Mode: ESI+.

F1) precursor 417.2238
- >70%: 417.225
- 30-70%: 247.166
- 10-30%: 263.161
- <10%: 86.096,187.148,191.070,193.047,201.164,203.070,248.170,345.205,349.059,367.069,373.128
Ion C22H34NaO6+, likely [M+Na]+ of C22H34O6; structure open. Class: Prenol lipids. RT = 3.8 min.
Assigned peaks: 417.225 C22H34NaO6+ precursor; 345.205 C21H29O4+ (loss of CH5NaO2); 263.161 C14H24NaO3+; 247.166 C14H24NaO2+; 203.070 C12H11O3+; 201.164 C15H21+; 193.047 C8H10NaO4+; 191.070 C11H11O3+
Structure candidates for C22H34O6 [M+Na]+, most likely first: Guignardone W, COC1CC(O)C2=C(CC3C(C(C)=CCC(O)C(C)(C)O)CCC3(C)O2)C1=O, p=44%; none of these, p=56%

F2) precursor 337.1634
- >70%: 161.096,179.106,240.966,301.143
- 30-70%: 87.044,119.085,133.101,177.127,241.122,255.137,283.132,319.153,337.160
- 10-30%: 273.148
Ion formula C18H25O6+; adduct and structure open. RT = 4.0 min.
Assigned peaks: 337.160 C18H25O6+ precursor; 319.153 C18H23O5+ (loss of H2O); 301.143 C18H21O4+ (loss of 2 H2O); 283.132 C18H19O3+ (loss of 3 H2O); 273.148 C17H21O3+ (loss of CH2O2 + H2O); 255.137 C17H19O2+ (loss of CH6O4); 241.122 C16H17O2+ (loss of C2H8O4); 179.106 C11H15O2+; 177.127 C12H17O+; 161.096 C11H13O+; 133.101 C10H13+; 119.085 C9H11+; 87.044 C4H7O2+

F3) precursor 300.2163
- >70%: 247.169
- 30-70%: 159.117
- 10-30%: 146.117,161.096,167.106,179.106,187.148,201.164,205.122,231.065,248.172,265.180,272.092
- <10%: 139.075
Ion C16H30NO4+, likely [M+NH4]+ of C16H26O4; structure open. RT = 4.1 min.
Assigned peaks: 265.180 C16H25O3+ (loss of H2O + NH3); 247.169 C16H23O2+ (loss of 2 H2O + NH3); 205.122 C13H17O2+ (loss of C3H13NO2); 201.164 C15H21+ (loss of CH9NO4); 187.148 C14H19+; 167.106 C10H15O2+; 161.096 C11H13O+; 159.117 C12H15+; 139.075 C8H11O2+
Structure candidates for C16H26O4 [M+NH4]+, most likely first: CC12CCC3C(C)(C)C(O)CC(O)C3(C)C1CC(=O)O2, p=11%; CC12CC(O)C3C(C)(C)C(O)CCC3(C)C1CC(=O)O2, p=6%; none of these, p=83%

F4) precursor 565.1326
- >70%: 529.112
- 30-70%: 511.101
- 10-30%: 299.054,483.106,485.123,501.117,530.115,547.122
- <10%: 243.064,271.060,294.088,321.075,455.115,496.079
Ion C29H25O12+, likely [M+H]+ of C29H24O12; structure open. RT = 3.9 min.
Assigned peaks: 547.122 C29H23O11+ (loss of H2O); 529.112 C29H21O10+ (loss of 2 H2O); 511.101 C29H19O9+ (loss of 3 H2O); 501.117 C28H21O9+ (loss of CH2O2 + H2O); 485.123 C28H21O8+ (loss of CH4O4); 483.106 C28H19O8+ (loss of CH6O4); 321.075 C19H13O5+; 299.054 C16H11O6+; 271.060 C15H11O5+

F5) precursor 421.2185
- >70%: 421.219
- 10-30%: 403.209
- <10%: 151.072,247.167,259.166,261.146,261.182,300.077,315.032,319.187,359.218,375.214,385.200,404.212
Ion C21H34NaO7+, likely [M+Na]+ of C21H34O7; structure open. RT = 3.9 min.
Assigned peaks: 421.219 C21H34NaO7+ precursor; 403.209 C21H32NaO6+ (loss of H2O); 359.218 C20H32NaO4+ (loss of CH2O3); 319.187 C17H28NaO4+; 261.182 C15H26NaO2+; 261.146 C14H22NaO3+; 259.166 C15H24NaO2+

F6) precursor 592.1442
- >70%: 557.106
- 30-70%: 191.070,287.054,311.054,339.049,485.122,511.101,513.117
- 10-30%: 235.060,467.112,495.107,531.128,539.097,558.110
Ion C30H26NO12+, likely [M+NH4]+ of C30H22O12; structure open. RT = 4.2 min.
Assigned peaks: 557.106 C30H21O11+ (loss of H2O + NH3); 539.097 C30H19O10+ (loss of 2 H2O + NH3); 531.128 C29H23O10+ (loss of CH3NO2); 513.117 C29H21O9+ (loss of CH5NO3); 511.101 C29H19O9+ (loss of CH7NO3); 495.107 C29H19O8+ (loss of CH7NO4); 485.122 C28H21O8+; 467.112 C28H19O7+; 339.049 C18H11O7+; 311.054 C17H11O6+; 287.054 C15H11O6+; 235.060 C12H11O5+; 191.070 C11H11O3+

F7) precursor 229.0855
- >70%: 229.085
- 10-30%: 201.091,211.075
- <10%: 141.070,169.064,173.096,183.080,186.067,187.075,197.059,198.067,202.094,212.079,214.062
Ion formula C14H13O3+; adduct and structure open. RT = 3.9 min.
Assigned peaks: 229.085 C14H13O3+ precursor; 214.062 C13H10O3+•; 211.075 C14H11O2+ (loss of H2O); 201.091 C13H13O2+ (loss of CO); 198.067 C13H10O2+•; 197.059 C13H9O2+ (loss of CH4O); 187.075 C12H11O2+ (loss of C2H2O); 183.080 C13H11O+ (loss of CH2O2); 173.096 C12H13O+ (loss of C2O2); 169.064 C12H9O+ (loss of C2H4O2); 141.070 C11H9+ (loss of C3H4O3)

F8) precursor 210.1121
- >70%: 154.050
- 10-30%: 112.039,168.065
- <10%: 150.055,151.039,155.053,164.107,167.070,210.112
Ion C11H16NO3+, likely [M+H]+ of C11H15NO3; structure open. RT = 4.1 min.
Assigned peaks: 210.112 C11H16NO3+ precursor; 168.065 C8H10NO3+ (loss of C3H6); 154.050 C7H8NO3+ (loss of C4H8); 151.039 C8H7O3+ (loss of C3H9N); 150.055 C8H8NO2+ (loss of C3H8O); 112.039 C5H6NO2+ (loss of C6H10O)

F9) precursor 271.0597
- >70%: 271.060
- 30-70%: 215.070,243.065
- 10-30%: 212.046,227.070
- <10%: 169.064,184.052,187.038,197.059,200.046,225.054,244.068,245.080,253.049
Ion formula C15H11O5+; adduct and structure open. RT = 4.1 min.
Assigned peaks: 271.060 C15H11O5+ precursor; 253.049 C15H9O4+ (loss of H2O); 243.065 C14H11O4+ (loss of CO); 227.070 C14H11O3+ (loss of CO2); 225.054 C14H9O3+ (loss of CH2O2); 215.070 C13H11O3+ (loss of C2O2); 212.046 C13H8O3+•; 200.046 C12H8O3+•; 197.059 C13H9O2+ (loss of C2H2O3); 187.038 C11H7O3+ (loss of C4H4O2); 169.064 C12H9O+

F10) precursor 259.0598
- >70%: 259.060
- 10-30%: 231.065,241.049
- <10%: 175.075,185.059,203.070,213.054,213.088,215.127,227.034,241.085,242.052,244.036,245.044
Ion formula C14H11O5+; adduct and structure open. RT = 3.8 min.
Assigned peaks: 259.060 C14H11O5+ precursor; 245.044 C13H9O5+ (loss of CH2); 241.049 C14H9O4+ (loss of H2O); 231.065 C13H11O4+ (loss of CO); 227.034 C13H7O4+ (loss of CH4O); 213.054 C13H9O3+ (loss of CH2O2); 203.070 C12H11O3+ (loss of C2O2); 185.059 C12H9O2+ (loss of C2H2O3); 175.075 C11H11O2+ (loss of C3O3)

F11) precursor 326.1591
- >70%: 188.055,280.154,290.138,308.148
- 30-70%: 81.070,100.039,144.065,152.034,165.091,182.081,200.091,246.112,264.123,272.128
Ion C16H24NO6+, likely [M+H]+ of C16H23NO6; structure open. RT = 3.9 min.
Assigned peaks: 308.148 C16H22NO5+ (loss of H2O); 290.138 C16H20NO4+ (loss of 2 H2O); 280.154 C15H22NO4+ (loss of CH2O2); 272.128 C16H18NO3+ (loss of 3 H2O); 264.123 C14H18NO4+ (loss of C2H6O2); 246.112 C14H16NO3+ (loss of C2H8O3); 200.091 C9H14NO4+; 188.055 C7H10NO5+; 182.081 C9H12NO3+; 165.091 C10H13O2+; 152.034 C7H6NO3+; 144.065 C6H10NO3+; 100.039 C4H6NO2+; 81.070 C6H9+

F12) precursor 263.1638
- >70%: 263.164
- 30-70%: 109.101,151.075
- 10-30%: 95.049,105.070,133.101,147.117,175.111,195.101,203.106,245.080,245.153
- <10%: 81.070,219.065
Ion formula C16H23O3+; adduct and structure open. RT = 4.1 min.
Assigned peaks: 263.164 C16H23O3+ precursor; 245.153 C16H21O2+ (loss of H2O); 203.106 C13H15O2+ (loss of C3H8O); 195.101 C11H15O3+ (loss of C5H8); 175.111 C12H15O+ (loss of C4H8O2); 151.075 C9H11O2+; 147.117 C11H15+; 133.101 C10H13+; 109.101 C8H13+; 105.070 C8H9+; 95.049 C6H7O+; 81.070 C6H9+
Structure candidates for C16H24O4 [M+H-H2O]+, most likely first: CC1CCCC=CC2CC(O)CC2C(O)C=CC(=O)O1, p=28%; none of these, p=72%

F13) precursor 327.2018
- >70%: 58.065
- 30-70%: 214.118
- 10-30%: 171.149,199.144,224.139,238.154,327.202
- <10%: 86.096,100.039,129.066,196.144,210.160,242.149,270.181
Ion C15H27N4O4+, likely [M+H]+ of C15H26N4O4; structure open. Class: Carboxylic acids and derivatives. RT = 4.1 min.
Assigned peaks: 327.202 C15H27N4O4+ precursor; 270.181 C13H24N3O3+ (loss of C2H3NO); 242.149 C11H20N3O3+ (loss of C4H7NO); 238.154 C12H20N3O2+ (loss of C3H7NO2); 224.139 C11H18N3O2+; 214.118 C9H16N3O3+; 210.160 C11H20N3O+; 199.144 C10H19N2O2+; 196.144 C10H18N3O+; 171.149 C9H19N2O+; 129.066 C5H9N2O2+; 86.096 C5H12N+; 58.065 C3H8N+

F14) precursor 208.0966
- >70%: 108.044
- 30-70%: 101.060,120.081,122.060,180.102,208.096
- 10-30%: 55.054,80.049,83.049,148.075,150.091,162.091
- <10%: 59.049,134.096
Ion formula C11H14NO3+; adduct and structure open. RT = 3.9 min.
Assigned peaks: 208.096 C11H14NO3+ precursor; 180.102 C10H14NO2+ (loss of CO); 162.091 C10H12NO+ (loss of CH2O2); 150.091 C9H12NO+ (loss of C2H2O2); 148.075 C9H10NO+ (loss of C2H4O2); 134.096 C9H12N+ (loss of C2H2O3); 122.060 C7H8NO+ (loss of C4H6O2); 120.081 C8H10N+ (loss of C3H4O3); 108.044 C6H6NO+; 101.060 C5H9O2+; 83.049 C5H7O+; 80.049 C5H6N+; 59.049 C3H7O+; 55.054 C4H7+
Structure candidates, most likely first: 5-[2-formyl-5-(hydroxymethyl)pyrrol-1-yl]pentanoic acid, O=Cc1ccc(CO)n1CCCCC(=O)O as [M+H-H2O]+ (in silico), p=6%; CC(C)C1C(=O)OCc2ccc(C=O)n21 as [M+H]+, p=6%; CC(CC(=O)O)Cn1c(C=O)ccc1CO as [M+H-H2O]+ (in silico), p=3%; none of these, p=85%

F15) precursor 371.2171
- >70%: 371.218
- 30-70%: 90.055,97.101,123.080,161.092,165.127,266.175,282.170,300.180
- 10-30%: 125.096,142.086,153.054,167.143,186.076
Best ion formula, uncertain: C18H31N2O6+. Another ion of the same compound would help confirm this. RT = 4.0 min.
Assigned peaks: 371.218 C18H31N2O6+ precursor; 300.180 C15H26NO5+ (loss of C3H5NO); 282.170 C15H24NO4+ (loss of C3H7NO2); 266.175 C15H24NO3+; 186.076 C8H12NO4+; 167.143 C11H19O+; 165.127 C11H17O+; 161.092 C6H13N2O3+; 153.054 C8H9O3+; 142.086 C7H12NO2+; 125.096 C8H13O+; 123.080 C8H11O+; 97.101 C7H13+; 90.055 C3H8NO2+

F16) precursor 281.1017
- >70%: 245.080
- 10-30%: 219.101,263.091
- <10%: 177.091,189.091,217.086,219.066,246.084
Ion C14H17O6+, likely [M+H]+ of C14H16O6; structure open. RT = 4.1 min.
Assigned peaks: 263.091 C14H15O5+ (loss of H2O); 245.080 C14H13O4+ (loss of 2 H2O); 219.101 C13H15O3+ (loss of CH2O3); 217.086 C13H13O3+ (loss of CH2O2 + H2O)

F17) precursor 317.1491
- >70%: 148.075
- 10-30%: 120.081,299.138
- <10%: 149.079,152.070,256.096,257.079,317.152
Best ion formula, uncertain: C17H21N2O4+. RT = 3.8 min.
Assigned peaks: 317.152 C17H21N2O4+ precursor; 299.138 C17H19N2O3+ (loss of H2O); 148.075 C9H10NO+; 120.081 C8H10N+

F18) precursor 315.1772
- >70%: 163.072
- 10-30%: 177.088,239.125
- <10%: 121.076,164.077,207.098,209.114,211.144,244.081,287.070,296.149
Ion formula C12H23N6O4+; adduct and structure open. Another ion of the same compound would help confirm this. RT = 3.8 min.
Assigned peaks: 239.125 C9H15N6O2+ (loss of C3H8O2); 209.114 C8H13N6O+; 163.072 C6H7N6+

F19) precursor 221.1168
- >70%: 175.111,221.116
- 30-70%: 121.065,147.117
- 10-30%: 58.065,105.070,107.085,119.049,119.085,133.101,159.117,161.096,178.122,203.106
Ion formula C13H17O3+; adduct and structure open. RT = 4.1 min.
Assigned peaks: 221.116 C13H17O3+ precursor; 203.106 C13H15O2+ (loss of H2O); 175.111 C12H15O+ (loss of CH2O2); 161.096 C11H13O+ (loss of C2H4O2); 159.117 C12H15+ (loss of CH2O3); 147.117 C11H15+ (loss of C2H2O3); 133.101 C10H13+ (loss of C3H4O3); 121.065 C8H9O+; 119.085 C9H11+; 119.049 C8H7O+; 107.085 C8H11+; 105.070 C8H9+

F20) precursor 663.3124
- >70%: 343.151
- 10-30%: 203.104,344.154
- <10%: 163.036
Ion formula C36H48NaO10+; adduct and structure open. RT = 3.9 min.
Assigned peaks: 343.151 C18H24NaO5+; 203.104 C11H16NaO2+; 163.036 C7H8NaO3+

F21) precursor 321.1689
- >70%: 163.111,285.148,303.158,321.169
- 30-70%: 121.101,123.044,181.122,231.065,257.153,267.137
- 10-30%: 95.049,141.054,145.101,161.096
Ion formula C18H25O5+; adduct and structure open. RT = 3.8 min.
Assigned peaks: 321.169 C18H25O5+ precursor; 303.158 C18H23O4+ (loss of H2O); 285.148 C18H21O3+ (loss of 2 H2O); 267.137 C18H19O2+ (loss of 3 H2O); 257.153 C17H21O2+ (loss of CH2O2 + H2O); 181.122 C11H17O2+; 163.111 C11H15O+; 161.096 C11H13O+; 145.101 C11H13+; 141.054 C7H9O3+; 123.044 C7H7O2+; 121.101 C9H13+; 95.049 C6H7O+

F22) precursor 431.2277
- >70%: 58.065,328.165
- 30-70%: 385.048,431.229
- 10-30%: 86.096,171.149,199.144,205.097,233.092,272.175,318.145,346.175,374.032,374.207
Ion C22H31N4O5+, likely [M+H]+ of C22H30N4O5; structure open. Class: Carboxylic acids and derivatives. RT = 3.8 min.
Assigned peaks: 431.229 C22H31N4O5+ precursor; 374.207 C20H28N3O4+ (loss of C2H3NO); 346.175 C18H24N3O4+ (loss of C4H7NO); 328.165 C18H22N3O3+; 318.145 C16H20N3O4+; 272.175 C16H22N3O+; 233.092 C12H13N2O3+; 205.097 C11H13N2O2+; 199.144 C10H19N2O2+; 171.149 C9H19N2O+; 86.096 C5H12N+; 58.065 C3H8N+
Structure candidates for C22H30N4O5 [M+H]+, most likely first: CC(C)CC1NC(=O)C(C)N(C)C(=O)CNC(=O)C(=Cc2ccc(O)cc2)N(C)C1=O (in silico), p=13%; none of these, p=87%

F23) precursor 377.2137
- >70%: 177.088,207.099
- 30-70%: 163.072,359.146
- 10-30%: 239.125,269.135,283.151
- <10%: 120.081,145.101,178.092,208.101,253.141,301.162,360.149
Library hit: COCN(CO)c1nc(N(COC)COC)nc(N(COC)COC)n1; C14H28N6O6; [M+H]+. RT = 3.8 min.
Assigned peaks: 301.162 C11H21N6O4+ (loss of C3H8O2); 283.151 C11H19N6O3+ (loss of C3H10O3); 207.099 C8H11N6O+; 177.088 C7H9N6+; 163.072 C6H7N6+

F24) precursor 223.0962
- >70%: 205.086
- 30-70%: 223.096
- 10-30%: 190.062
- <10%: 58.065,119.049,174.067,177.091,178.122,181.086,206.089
Ion C12H15O4+, likely [M+H]+ of C12H14O4; structure open. RT = 4.0 min.
Assigned peaks: 223.096 C12H15O4+ precursor; 205.086 C12H13O3+ (loss of H2O); 190.062 C11H10O3+•; 177.091 C11H13O2+ (loss of CH2O2); 119.049 C8H7O+

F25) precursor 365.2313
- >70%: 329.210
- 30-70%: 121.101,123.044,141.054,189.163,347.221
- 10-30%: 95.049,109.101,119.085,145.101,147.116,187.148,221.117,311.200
Ion formula C21H33O5+; adduct and structure open. RT = 3.9 min.
Assigned peaks: 347.221 C21H31O4+ (loss of H2O); 329.210 C21H29O3+ (loss of 2 H2O); 311.200 C21H27O2+ (loss of 3 H2O); 221.117 C13H17O3+; 189.163 C14H21+; 187.148 C14H19+; 147.116 C11H15+; 145.101 C11H13+; 141.054 C7H9O3+; 123.044 C7H7O2+; 121.101 C9H13+; 119.085 C9H11+; 109.101 C8H13+; 95.049 C6H7O+

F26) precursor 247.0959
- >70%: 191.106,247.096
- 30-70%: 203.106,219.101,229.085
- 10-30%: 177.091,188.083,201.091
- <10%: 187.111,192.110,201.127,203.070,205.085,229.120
Ion formula C14H15O4+; adduct and structure open. RT = 3.9 min.
Assigned peaks: 247.096 C14H15O4+ precursor; 229.085 C14H13O3+ (loss of H2O); 219.101 C13H15O3+ (loss of CO); 205.085 C12H13O3+ (loss of C2H2O); 203.106 C13H15O2+ (loss of CO2); 203.070 C12H11O3+ (loss of C2H4O); 201.091 C13H13O2+ (loss of CH2O2); 191.106 C12H15O2+ (loss of C2O2); 188.083 C12H12O2+•; 177.091 C11H13O2+ (loss of C3H2O2)

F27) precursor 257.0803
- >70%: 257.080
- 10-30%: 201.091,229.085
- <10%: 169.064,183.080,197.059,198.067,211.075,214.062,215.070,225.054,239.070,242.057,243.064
Ion formula C15H13O4+; adduct and structure open. RT = 3.8 min.
Assigned peaks: 257.080 C15H13O4+ precursor; 243.064 C14H11O4+ (loss of CH2); 242.057 C14H10O4+•; 239.070 C15H11O3+ (loss of H2O); 229.085 C14H13O3+ (loss of CO); 225.054 C14H9O3+ (loss of CH4O); 215.070 C13H11O3+ (loss of C2H2O); 214.062 C13H10O3+•; 211.075 C14H11O2+ (loss of CH2O2); 201.091 C13H13O2+ (loss of C2O2); 198.067 C13H10O2+•; 197.059 C13H9O2+ (loss of C2H4O2); 183.080 C13H11O+ (loss of C2H2O3); 169.064 C12H9O+ (loss of C3H4O3)

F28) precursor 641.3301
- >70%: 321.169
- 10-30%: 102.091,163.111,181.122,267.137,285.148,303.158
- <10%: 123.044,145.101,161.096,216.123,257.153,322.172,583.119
Ion formula C36H49O10+; adduct and structure open. RT = 3.9 min.
Assigned peaks: 321.169 C18H25O5+; 303.158 C18H23O4+; 285.148 C18H21O3+; 267.137 C18H19O2+; 257.153 C17H21O2+; 181.122 C11H17O2+; 163.111 C11H15O+; 161.096 C11H13O+; 145.101 C11H13+; 123.044 C7H7O2+

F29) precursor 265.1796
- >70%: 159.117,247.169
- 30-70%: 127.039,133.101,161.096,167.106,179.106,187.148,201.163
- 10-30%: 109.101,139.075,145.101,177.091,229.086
Ion formula C16H25O3+; adduct and structure open. RT = 4.1 min.
Assigned peaks: 247.169 C16H23O2+ (loss of H2O); 201.163 C15H21+ (loss of CH2O2 + H2O); 187.148 C14H19+ (loss of C2H6O3); 179.106 C11H15O2+ (loss of C5H10O); 177.091 C11H13O2+ (loss of C5H12O); 167.106 C10H15O2+ (loss of C6H10O); 161.096 C11H13O+; 159.117 C12H15+; 145.101 C11H13+; 139.075 C8H11O2+; 133.101 C10H13+; 127.039 C6H7O3+; 109.101 C8H13+

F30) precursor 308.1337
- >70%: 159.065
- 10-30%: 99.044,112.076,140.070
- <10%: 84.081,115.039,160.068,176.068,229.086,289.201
Ion C12H22NO8+, likely [M+NH4]+ of C12H18O8; structure open. RT = 3.8 min.
Assigned peaks: 159.065 C7H11O4+; 99.044 C5H7O2+

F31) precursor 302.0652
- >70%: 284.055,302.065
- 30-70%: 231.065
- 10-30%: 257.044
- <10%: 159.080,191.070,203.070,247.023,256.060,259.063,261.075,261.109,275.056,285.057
Ion C15H12NO6+, likely [M+H]+ of C15H11NO6; structure open. RT = 4.0 min.
Assigned peaks: 302.065 C15H12NO6+ precursor; 284.055 C15H10NO5+ (loss of H2O); 257.044 C14H9O5+ (loss of CH3NO); 256.060 C14H10NO4+ (loss of CH2O2); 247.023 C12H7O6+ (loss of C3H5N); 231.065 C13H11O4+ (loss of C2HNO2); 203.070 C12H11O3+ (loss of C3HNO3)

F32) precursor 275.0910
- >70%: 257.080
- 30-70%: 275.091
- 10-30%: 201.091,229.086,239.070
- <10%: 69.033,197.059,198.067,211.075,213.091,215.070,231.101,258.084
Ion formula C15H15O5+; adduct and structure open. Class: Benzopyrans. RT = 4.0 min.
Assigned peaks: 275.091 C15H15O5+ precursor; 257.080 C15H13O4+ (loss of H2O); 239.070 C15H11O3+ (loss of 2 H2O); 231.101 C14H15O3+ (loss of CO2); 229.086 C14H13O3+ (loss of CH2O2); 213.091 C14H13O2+ (loss of CH2O3); 211.075 C14H11O2+ (loss of CH2O2 + H2O); 201.091 C13H13O2+ (loss of C2H2O3); 69.033 C4H5O+

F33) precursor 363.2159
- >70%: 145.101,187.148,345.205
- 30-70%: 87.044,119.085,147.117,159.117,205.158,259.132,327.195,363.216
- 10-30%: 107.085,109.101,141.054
Ion formula C21H31O5+; adduct and structure open. RT = 4.1 min.
Assigned peaks: 363.216 C21H31O5+ precursor; 345.205 C21H29O4+ (loss of H2O); 327.195 C21H27O3+ (loss of 2 H2O); 259.132 C16H19O3+; 205.158 C14H21O+; 187.148 C14H19+; 159.117 C12H15+; 147.117 C11H15+; 145.101 C11H13+; 141.054 C7H9O3+; 119.085 C9H11+; 109.101 C8H13+; 107.085 C8H11+; 87.044 C4H7O2+

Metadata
Species: Alternaria
Acquired on: Q Exactive
Study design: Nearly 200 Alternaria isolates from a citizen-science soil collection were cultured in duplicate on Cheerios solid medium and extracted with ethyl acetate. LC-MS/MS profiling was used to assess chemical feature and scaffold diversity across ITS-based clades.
Time: 3 weeks
Material: fungal culture extract
Extract: ethyl acetate
Method: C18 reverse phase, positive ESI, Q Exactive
Project: Chemical and Genetic Fungal Diversity
